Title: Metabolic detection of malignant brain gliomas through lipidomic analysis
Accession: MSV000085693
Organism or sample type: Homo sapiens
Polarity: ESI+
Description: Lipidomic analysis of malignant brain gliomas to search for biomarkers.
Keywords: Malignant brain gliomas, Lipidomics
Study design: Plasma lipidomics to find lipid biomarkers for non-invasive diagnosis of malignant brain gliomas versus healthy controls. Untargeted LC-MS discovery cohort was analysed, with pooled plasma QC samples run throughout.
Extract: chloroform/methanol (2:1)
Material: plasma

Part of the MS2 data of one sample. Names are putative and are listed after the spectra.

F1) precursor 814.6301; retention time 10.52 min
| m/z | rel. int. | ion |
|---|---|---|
| 60.0816 | 4 |  |
| 86.0970 | 18 | C5H12N+ |
| 125.0000 | 9 | C2H6O4P+ |
| 184.0733 | 100 |  |
| 185.0770 | 4 |  |
| 814.6317 | 10 | precursor |
F2) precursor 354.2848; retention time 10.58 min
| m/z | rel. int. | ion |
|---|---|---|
| 59.0499 | 23 | C3H7O+ |
| 87.0446 | 11 | C4H7O2+ |
| 103.0757 | 100 | C5H11O2+ |
| 104.0791 | 4 |  |
| 119.0704 | 3 |  |
| 163.1328 | 3 |  |
| 175.1328 | 7 | C9H19O3+ |
F3) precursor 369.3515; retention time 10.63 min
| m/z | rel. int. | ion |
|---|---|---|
| 67.0550 | 10 | C5H7+ |
| 69.0706 | 14 | C5H9+ |
| 71.0862 | 8 | C5H11+ |
| 81.0706 | 38 | C6H9+ |
| 83.0862 | 15 | C6H11+ |
| 93.0704 | 11 | C7H9+ |
| 95.0861 | 37 | C7H11+ |
| 97.1018 | 11 | C7H13+ |
| 105.0703 | 14 | C8H9+ |
| 107.0860 | 13 | C8H11+ |
| 109.1017 | 33 | C8H13+ |
| 119.0859 | 12 | C9H11+ |
| 121.1014 | 15 | C9H13+ |
| 123.1172 | 13 | C9H15+ |
| 133.1014 | 14 | C10H13+ |
| 135.1170 | 27 | C10H15+ |
| 147.1169 | 42 | C11H15+ |
| 149.1326 | 16 | C11H17+ |
| 161.1325 | 39 | C12H17+ |
| 175.1483 | 17 | C13H19+ |
| 215.1794 | 9 | C16H23+ |
| 369.3517 | 100 | precursor |
F4) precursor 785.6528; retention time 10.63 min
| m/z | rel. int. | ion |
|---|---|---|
| 59.0612 | 12 | C2H7N2+ |
| 60.0816 | 4 | C3H10N+ |
| 86.0970 | 15 | C5H12N+ |
| 88.1127 | 4 | C5H14N+ |
| 125.0000 | 9 | C2H6O4P+ |
| 184.0734 | 100 |  |
| 369.3513 | 8 |  |
F5) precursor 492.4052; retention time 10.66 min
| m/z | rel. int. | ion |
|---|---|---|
| 57.0707 | 7 | C4H9+ |
| 59.0612 | 5 |  |
| 60.0816 | 4 |  |
| 71.0863 | 13 | C5H11+ |
| 85.1018 | 20 | C6H13+ |
| 102.1282 | 100 |  |
| 103.1314 | 3 |  |
| 141.1642 | 3 |  |
| 149.0234 | 14 | C8H5O3+ |
| 184.0732 | 5 |  |
F6) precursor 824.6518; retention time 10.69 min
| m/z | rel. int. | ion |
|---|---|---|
| 59.0612 | 22 |  |
| 60.0816 | 3 |  |
| 86.0970 | 20 | C5H12N+ |
| 88.1127 | 11 | C5H14N+ |
| 125.0000 | 10 | C2H6O4P+ |
| 184.0734 | 100 |  |
| 824.6560 | 6 | precursor |
F7) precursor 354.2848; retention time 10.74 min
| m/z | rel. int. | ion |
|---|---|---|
| 59.0499 | 22 | C3H7O+ |
| 87.0446 | 11 | C4H7O2+ |
| 101.0966 | 4 |  |
| 103.0758 | 100 | C5H11O2+ |
| 104.0792 | 4 |  |
| 119.0705 | 4 |  |
| 163.1329 | 3 |  |
| 175.1328 | 7 | C9H19O3+ |
F8) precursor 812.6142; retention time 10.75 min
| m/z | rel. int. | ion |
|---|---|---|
| 59.0612 | 11 |  |
| 69.0706 | 5 | C5H9+ |
| 81.0705 | 8 | C6H9+ |
| 83.0861 | 5 | C6H11+ |
| 86.0970 | 16 | C5H12N+ |
| 88.1126 | 6 | C5H14N+ |
| 93.0704 | 4 | C7H9+ |
| 95.0860 | 10 | C7H11+ |
| 97.1016 | 5 | C7H13+ |
| 107.0860 | 4 | C8H11+ |
| 109.1016 | 6 | C8H13+ |
| 125.0000 | 9 | C2H6O4P+ |
| 133.1015 | 6 | C10H13+ |
| 147.1168 | 5 | C11H15+ |
| 159.1168 | 10 | C12H15+ |
| 184.0734 | 100 |  |
| 185.0768 | 5 |  |
| 277.2163 | 9 | C18H29O2+ |
| 295.2272 | 8 | C18H31O3+ |
| 367.3360 | 20 | C27H43+ |
| 399.3619 | 19 | C28H47O+ |
| 403.3123 | 20 |  |
F9) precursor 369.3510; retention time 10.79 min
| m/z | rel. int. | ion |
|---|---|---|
| 67.0550 | 11 | C5H7+ |
| 69.0707 | 12 | C5H9+ |
| 71.0863 | 9 | C5H11+ |
| 81.0705 | 34 | C6H9+ |
| 83.0862 | 13 | C6H11+ |
| 93.0704 | 13 | C7H9+ |
| 95.0861 | 31 | C7H11+ |
| 97.1017 | 9 | C7H13+ |
| 105.0703 | 14 | C8H9+ |
| 107.0859 | 14 | C8H11+ |
| 109.1015 | 32 | C8H13+ |
| 119.0859 | 11 | C9H11+ |
| 121.1014 | 13 | C9H13+ |
| 123.1170 | 13 | C9H15+ |
| 133.1016 | 13 | C10H13+ |
| 135.1170 | 29 | C10H15+ |
| 147.1169 | 42 | C11H15+ |
| 149.1328 | 14 | C11H17+ |
| 161.1325 | 36 | C12H17+ |
| 175.1480 | 15 | C13H19+ |
| 215.1800 | 7 | C16H23+ |
| 369.3515 | 100 | precursor |
F10) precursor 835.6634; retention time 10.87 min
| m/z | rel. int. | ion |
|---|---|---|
| 59.0612 | 9 | C2H7N2+ |
| 67.0551 | 3 |  |
| 69.0708 | 2 |  |
| 71.0737 | 9 |  |
| 81.0709 | 3 |  |
| 86.0970 | 59 | C5H12N+ |
| 88.1127 | 8 | C5H14N+ |
| 146.9818 | 50 |  |
| 184.0734 | 20 |  |
| 612.6079 | 5 |  |
| 652.6000 | 81 |  |
| 653.6038 | 21 |  |
| 776.5923 | 40 | C44H84NNaO6P+ loss of C3H9N |
| 777.5950 | 12 |  |
| 835.6663 | 100 | precursor |
F11) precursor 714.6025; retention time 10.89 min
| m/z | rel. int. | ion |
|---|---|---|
| 67.0550 | 19 | C5H7+ |
| 69.0707 | 22 | C5H9+ |
| 81.0705 | 51 | C6H9+ |
| 83.0862 | 25 | C6H11+ |
| 93.0704 | 17 | C7H9+ |
| 95.0861 | 52 | C7H11+ |
| 105.0703 | 30 | C8H9+ |
| 107.0860 | 19 | C8H11+ |
| 109.1016 | 34 | C8H13+ |
| 121.1014 | 17 | C9H13+ |
| 123.1170 | 19 | C9H15+ |
| 133.1013 | 34 | C10H13+ |
| 135.1170 | 22 | C10H15+ |
| 145.1010 | 20 | C11H13+ |
| 147.1168 | 36 | C11H15+ |
| 159.1167 | 51 | C12H15+ |
| 161.1326 | 31 | C12H17+ |
| 173.1323 | 19 | C13H17+ |
| 367.3357 | 100 | C27H43+ |
| 368.3385 | 21 |  |
| 369.3516 | 70 | C27H45+ |
| 385.3463 | 45 | C27H45O+ |
F12) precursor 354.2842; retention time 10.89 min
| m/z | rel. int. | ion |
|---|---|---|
| 59.0500 | 20 | C3H7O+ |
| 87.0446 | 12 | C4H7O2+ |
| 101.0966 | 4 |  |
| 103.0758 | 100 | C5H11O2+ |
| 104.0792 | 3 |  |
| 119.0705 | 3 |  |
| 163.1328 | 3 |  |
| 175.1329 | 7 | C9H19O3+ |
F13) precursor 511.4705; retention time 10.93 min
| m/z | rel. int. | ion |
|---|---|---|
| 55.0551 | 6 | C4H7+ |
| 57.0707 | 74 | C4H9+ |
| 71.0863 | 100 | C5H11+ |
| 83.0498 | 8 | C5H7O+ |
| 85.1019 | 55 | C6H13+ |
| 99.1173 | 7 | C7H15+ |
| 101.0603 | 37 | C5H9O2+ |
| 111.0445 | 35 | C6H7O2+ |
| 113.1330 | 6 | C8H17+ |
| 129.0548 | 37 | C6H9O3+ |
| 147.0653 | 26 | C6H11O4+ |
| 283.2635 | 3 |  |
| 311.2579 | 25 | C19H35O3+ |
F14) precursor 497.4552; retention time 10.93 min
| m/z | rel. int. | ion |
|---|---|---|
| 55.0551 | 4 |  |
| 57.0707 | 86 | C4H9+ |
| 71.0863 | 100 | C5H11+ |
| 83.0497 | 3 |  |
| 85.1018 | 69 | C6H13+ |
| 91.9289 | 3 |  |
| 99.1170 | 11 | C7H15+ |
| 101.0603 | 42 | C5H9O2+ |
| 111.0443 | 45 | C6H7O2+ |
| 113.1328 | 4 |  |
| 129.0548 | 57 | C6H9O3+ |
| 147.0652 | 41 | C6H11O4+ |
| 297.2418 | 18 | C18H33O3+ |
| 311.2558 | 13 |  |
| 315.2537 | 4 |  |
F15) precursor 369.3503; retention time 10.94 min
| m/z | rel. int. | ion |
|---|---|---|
| 67.0550 | 10 | C5H7+ |
| 69.0706 | 12 | C5H9+ |
| 81.0705 | 31 | C6H9+ |
| 83.0862 | 14 | C6H11+ |
| 93.0703 | 12 | C7H9+ |
| 95.0860 | 35 | C7H11+ |
| 97.1016 | 11 | C7H13+ |
| 105.0704 | 12 | C8H9+ |
| 107.0859 | 13 | C8H11+ |
| 109.1016 | 32 | C8H13+ |
| 119.0858 | 11 | C9H11+ |
| 121.1014 | 14 | C9H13+ |
| 123.1170 | 13 | C9H15+ |
| 133.1015 | 15 | C10H13+ |
| 135.1169 | 27 | C10H15+ |
| 147.1168 | 41 | C11H15+ |
| 149.1325 | 15 | C11H17+ |
| 161.1324 | 37 | C12H17+ |
| 175.1482 | 17 | C13H19+ |
| 215.1797 | 9 | C16H23+ |
| 243.2103 | 8 | C18H27+ |
| 369.3513 | 100 | precursor |
F16) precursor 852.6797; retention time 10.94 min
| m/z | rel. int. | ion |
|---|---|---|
| 60.0816 | 3 |  |
| 86.0970 | 18 | C5H12N+ |
| 125.0000 | 10 | C2H6O4P+ |
| 184.0733 | 100 |  |
| 852.6829 | 7 | precursor |
F17) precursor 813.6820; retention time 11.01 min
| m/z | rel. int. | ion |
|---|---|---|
| 60.0816 | 3 |  |
| 86.0970 | 17 | C5H12N+ |
| 125.0000 | 11 | C2H6O4P+ |
| 184.0734 | 100 |  |
| 813.6834 | 3 | precursor |
F18) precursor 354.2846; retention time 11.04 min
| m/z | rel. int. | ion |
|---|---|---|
| 59.0500 | 22 | C3H7O+ |
| 87.0447 | 12 | C4H7O2+ |
| 101.0965 | 4 |  |
| 103.0758 | 100 | C5H11O2+ |
| 104.0791 | 4 |  |
| 119.0706 | 4 |  |
| 163.1329 | 4 |  |
| 175.1329 | 7 | C9H19O3+ |
F19) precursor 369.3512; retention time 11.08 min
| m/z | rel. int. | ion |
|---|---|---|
| 67.0550 | 9 | C5H7+ |
| 69.0706 | 11 | C5H9+ |
| 71.0863 | 7 | C5H11+ |
| 81.0706 | 26 | C6H9+ |
| 83.0862 | 12 | C6H11+ |
| 93.0704 | 10 | C7H9+ |
| 95.0861 | 28 | C7H11+ |
| 97.1017 | 7 | C7H13+ |
| 105.0704 | 9 | C8H9+ |
| 107.0859 | 11 | C8H11+ |
| 109.1016 | 25 | C8H13+ |
| 119.0858 | 10 | C9H11+ |
| 121.1014 | 11 | C9H13+ |
| 123.1170 | 9 | C9H15+ |
| 133.1015 | 11 | C10H13+ |
| 135.1170 | 24 | C10H15+ |
| 147.1169 | 36 | C11H15+ |
| 149.1325 | 15 | C11H17+ |
| 161.1325 | 33 | C12H17+ |
| 175.1483 | 13 | C13H19+ |
| 215.1798 | 7 | C16H23+ |
| 369.3515 | 100 | precursor |
F20) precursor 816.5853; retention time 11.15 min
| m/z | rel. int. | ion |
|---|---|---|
| 59.0612 | 12 |  |
| 67.0550 | 6 | C5H7+ |
| 69.0706 | 6 | C5H9+ |
| 81.0705 | 12 | C6H9+ |
| 83.0862 | 6 | C6H11+ |
| 86.0970 | 18 | C5H12N+ |
| 88.1127 | 8 | C5H14N+ |
| 93.0704 | 6 | C7H9+ |
| 95.0861 | 12 | C7H11+ |
| 102.1282 | 14 | C6H16N+ |
| 105.0703 | 6 | C8H9+ |
| 107.0860 | 6 | C8H11+ |
| 109.1015 | 6 | C8H13+ |
| 125.0001 | 9 | C2H6O4P+ |
| 133.1013 | 6 | C10H13+ |
| 147.1169 | 5 | C11H15+ |
| 159.1167 | 8 | C12H15+ |
| 184.0734 | 100 |  |
| 185.0767 | 8 |  |
| 277.2162 | 9 | C18H29O2+ |
| 367.3358 | 25 | C27H43+ |
| 368.3390 | 8 |  |
F21) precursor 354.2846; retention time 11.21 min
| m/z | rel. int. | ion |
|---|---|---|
| 59.0500 | 22 | C3H7O+ |
| 87.0447 | 11 | C4H7O2+ |
| 101.0966 | 3 |  |
| 103.0758 | 100 | C5H11O2+ |
| 104.0791 | 4 |  |
| 119.0705 | 3 |  |
| 163.1329 | 3 |  |
| 175.1329 | 6 | C9H19O3+ |
F22) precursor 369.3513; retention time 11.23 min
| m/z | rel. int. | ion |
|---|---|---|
| 67.0550 | 9 | C5H7+ |
| 69.0706 | 13 | C5H9+ |
| 81.0705 | 31 | C6H9+ |
| 83.0861 | 15 | C6H11+ |
| 93.0704 | 9 | C7H9+ |
| 95.0860 | 34 | C7H11+ |
| 97.1016 | 11 | C7H13+ |
| 105.0702 | 11 | C8H9+ |
| 107.0859 | 13 | C8H11+ |
| 109.1015 | 28 | C8H13+ |
| 119.0859 | 10 | C9H11+ |
| 121.1015 | 10 | C9H13+ |
| 123.1170 | 12 | C9H15+ |
| 133.1012 | 13 | C10H13+ |
| 135.1170 | 25 | C10H15+ |
| 147.1168 | 36 | C11H15+ |
| 149.1324 | 14 | C11H17+ |
| 161.1324 | 38 | C12H17+ |
| 175.1481 | 16 | C13H19+ |
| 203.1795 | 7 | C15H23+ |
| 215.1792 | 8 | C16H23+ |
| 369.3514 | 100 | precursor |
F23) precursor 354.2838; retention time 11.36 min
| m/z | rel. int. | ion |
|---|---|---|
| 59.0500 | 21 | C3H7O+ |
| 87.0447 | 11 | C4H7O2+ |
| 101.0965 | 3 |  |
| 103.0758 | 100 | C5H11O2+ |
| 104.0791 | 4 |  |
| 119.0706 | 4 |  |
| 163.1329 | 3 |  |
| 175.1328 | 6 | C9H19O3+ |
F24) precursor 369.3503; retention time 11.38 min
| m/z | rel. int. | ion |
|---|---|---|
| 67.0550 | 9 | C5H7+ |
| 69.0706 | 11 | C5H9+ |
| 71.0863 | 7 | C5H11+ |
| 81.0705 | 29 | C6H9+ |
| 83.0862 | 11 | C6H11+ |
| 93.0704 | 13 | C7H9+ |
| 95.0860 | 30 | C7H11+ |
| 97.1018 | 9 | C7H13+ |
| 105.0704 | 12 | C8H9+ |
| 107.0859 | 13 | C8H11+ |
| 109.1016 | 26 | C8H13+ |
| 119.0860 | 10 | C9H11+ |
| 121.1013 | 13 | C9H13+ |
| 123.1170 | 11 | C9H15+ |
| 133.1013 | 10 | C10H13+ |
| 135.1169 | 24 | C10H15+ |
| 147.1169 | 35 | C11H15+ |
| 149.1327 | 14 | C11H17+ |
| 161.1325 | 32 | C12H17+ |
| 175.1481 | 13 | C13H19+ |
| 215.1792 | 8 | C16H23+ |
| 369.3514 | 100 | precursor |
F25) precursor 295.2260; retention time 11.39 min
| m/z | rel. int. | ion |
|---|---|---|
| 67.0550 | 41 | C5H7+ |
| 69.0707 | 20 | C5H9+ |
| 71.0863 | 56 | C5H11+ |
| 79.0549 | 32 | C6H7+ |
| 81.0341 | 16 | C5H5O+ |
| 81.0705 | 38 | C6H9+ |
| 91.0548 | 16 | C7H7+ |
| 93.0704 | 44 | C7H9+ |
| 95.0498 | 16 | C6H7O+ |
| 95.0860 | 26 | C7H11+ |
| 99.0810 | 49 | C6H11O+ |
| 105.0703 | 18 | C8H9+ |
| 107.0859 | 25 | C8H11+ |
| 109.1015 | 16 | C8H13+ |
| 119.0857 | 17 | C9H11+ |
| 121.1016 | 20 | C9H13+ |
| 133.1012 | 17 | C10H13+ |
| 135.1170 | 22 | C10H15+ |
| 151.1118 | 53 | C10H15O+ |
| 161.1325 | 21 | C12H17+ |
| 179.1431 | 39 | C12H19O+ |
| 277.2162 | 100 | C18H29O2+ loss of H2O |

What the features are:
F1 (814.6301): Lipid: PC 38:2 (C46H88NO8P, [M+H]+).
F2 (354.2848): Likely formula C17H36O6 ([M+NH4]+, ion C17H40NO6+). Confidence 0.95.
Ranked candidates for C17H36O6 [M+NH4]+: 0.42 CCCCOCCOCCOCOCCOCCOCCCC; 0.58 other
F3 (369.3515): The ion is C27H45+. Possibly formed in the source. Confidence 1.00.
F4 (785.6528): Level 3: SM 40:2;O2 | C45H89N2O6P | [M+H]+.
F5 (492.4052): The ion is C30H54NO4+.
F6 (824.6518): Likely formula C48H90NO7P ([M+H]+, ion C48H91NO7P+). Confidence 0.93.
F7 (354.2848): Likely formula C17H36O6 ([M+NH4]+, ion C17H40NO6+). Likely class: Organooxygen compounds. Confidence 0.95.
Ranked candidates for C17H36O6 [M+NH4]+: 0.42 CCCCOCCOCCOCOCCOCCOCCCC; 0.58 other
F8 (812.6142): Fragments are those of a phosphatidylcholine. Mass fits PC 38:3, C46H86NO8P, as [M+H]+.
F9 (369.3510): The ion is C27H45+. Likely class: Steroids and steroid derivatives. Possibly formed in the source.
F10 (835.6634): [M+Na]+ of SM 42:2;O2, C47H93N2O6P. Confidence 0.91.
F11 (714.6025): The ion is C45H80NO5+. This ion alone may not settle the call. Confidence 0.90.
F12 (354.2842): Likely formula C17H36O6 ([M+NH4]+, ion C17H40NO6+). Confidence 0.95.
Ranked candidates for C17H36O6 [M+NH4]+: 0.42 CCCCOCCOCCOCOCCOCCOCCCC; 0.58 other
F13 (511.4705): The ion is C32H63O4+. Confidence 0.99.
F14 (497.4552): The ion is C31H61O4+. Confidence 0.99.
F15 (369.3503): The ion is C27H45+.
F16 (852.6797): Level 3: PC O-42:4 | C50H94NO7P | [M+H]+.
F17 (813.6820): SM 42:2;O2, C47H93N2O6P, [M+H]+; sphingomyelin by its class-specific fragments. Sum composition; the individual chains are not resolved.
F18 (354.2846): Likely formula C17H36O6 ([M+NH4]+, ion C17H40NO6+). Likely class: Organooxygen compounds. Confidence 0.95.
Ranked candidates for C17H36O6 [M+NH4]+: 0.42 CCCCOCCOCCOCOCCOCCOCCCC; 0.58 other
F19 (369.3512): The ion is C27H45+. Likely class: Steroids and steroid derivatives. Confidence 1.00.
F20 (816.5853): Lipid: PC O-40:8 (C48H82NO7P, [M+H]+). Only the total of carbons and double bonds is known.
F21 (354.2846): Likely formula C17H36O6 ([M+NH4]+, ion C17H40NO6+).
Ranked candidates for C17H36O6 [M+NH4]+: 0.42 CCCCOCCOCCOCOCCOCCOCCCC; 0.58 other
F22 (369.3513): The ion is C27H45+. Likely class: Steroids and steroid derivatives. Possibly formed in the source. Confidence 1.00.
F23 (354.2838): Likely formula C17H36O6 ([M+NH4]+, ion C17H40NO6+).
Ranked candidates for C17H36O6 [M+NH4]+: 0.42 CCCCOCCOCCOCOCCOCCOCCCC; 0.58 other
F24 (369.3503): The ion is C27H45+. Likely class: Steroids and steroid derivatives. Possibly formed in the source.
F25 (295.2260): The ion is C18H31O3+. Likely class: Fatty Acyls. Confidence 1.00.
